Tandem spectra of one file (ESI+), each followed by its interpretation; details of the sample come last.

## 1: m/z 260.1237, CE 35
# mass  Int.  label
62.9853  81
70.0658  155  C4H8N+
84.0449  86  C4H6NO+
84.0813  999  C5H10N+
86.0606  345  C4H8NO+
86.0969  497  C5H12N+
101.0712  201  C4H9N2O+
104.1074  203  C5H14NO+
105.1107  178
129.0659  97  C5H9N2O2+
129.1024  533  C6H13N2O+
130.0865  475  C6H12NO2+
132.0656  693  C5H10NO3+
147.1128  859  C6H15N2O2+
189.0871  319  C7H13N2O4+ (loss of C3H5NO)
204.7848  123
243.1707  131
260.1249  97  precursor
Call: Likely formula C10H17N3O5 ([M+H]+, ion C10H18N3O5+). Likely class: Carboxylic acids and derivatives. Confidence 0.91. Eluted at 443 s.

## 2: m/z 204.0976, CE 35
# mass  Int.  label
70.0658  217  C4H8N+
76.0398  237  C2H6NO2+
83.0609  377  C4H7N2+
84.0449  999  C4H6NO+
84.0814  164  C5H10N+
120.0809  165
129.1023  206  C6H13N2O+ (loss of CHNO3)
130.0499  204  C5H8NO3+ (loss of C2H6N2O)
132.0656  169  C5H10NO3+ (loss of C2H4N2O)
133.0608  261  C4H9N2O3+ (loss of C3H5NO)
138.0549  163
140.0706  302
144.0656  170  C6H10NO3+ (loss of CH4N2O)
146.0601  606
149.0232  332
186.0872  798  C7H12N3O3+ (loss of H2O)
187.0713  808  C7H11N2O4+ (loss of NH3)
188.0705  645
Call: Likely formula C7H13N3O4 ([M+H]+, ion C7H14N3O4+). Confidence 0.96. Eluted at 445 s.

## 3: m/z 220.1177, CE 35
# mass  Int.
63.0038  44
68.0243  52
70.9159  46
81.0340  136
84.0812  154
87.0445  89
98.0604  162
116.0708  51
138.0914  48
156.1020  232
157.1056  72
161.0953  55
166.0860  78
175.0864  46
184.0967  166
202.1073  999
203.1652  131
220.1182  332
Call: No annotation. Eluted at 448 s.

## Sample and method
Organism: Bacteroides fragilis
MS platform: Thermo Q-Exactive HF
Preparation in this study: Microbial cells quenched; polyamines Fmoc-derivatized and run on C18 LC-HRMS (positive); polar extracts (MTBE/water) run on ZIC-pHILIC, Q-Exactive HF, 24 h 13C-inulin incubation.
Strain: ATCC 25285
Time: 24 h
Method: HILIC-HRMS
Treatment: 13C-labelled inulin tracer
Material: microbial cells
Data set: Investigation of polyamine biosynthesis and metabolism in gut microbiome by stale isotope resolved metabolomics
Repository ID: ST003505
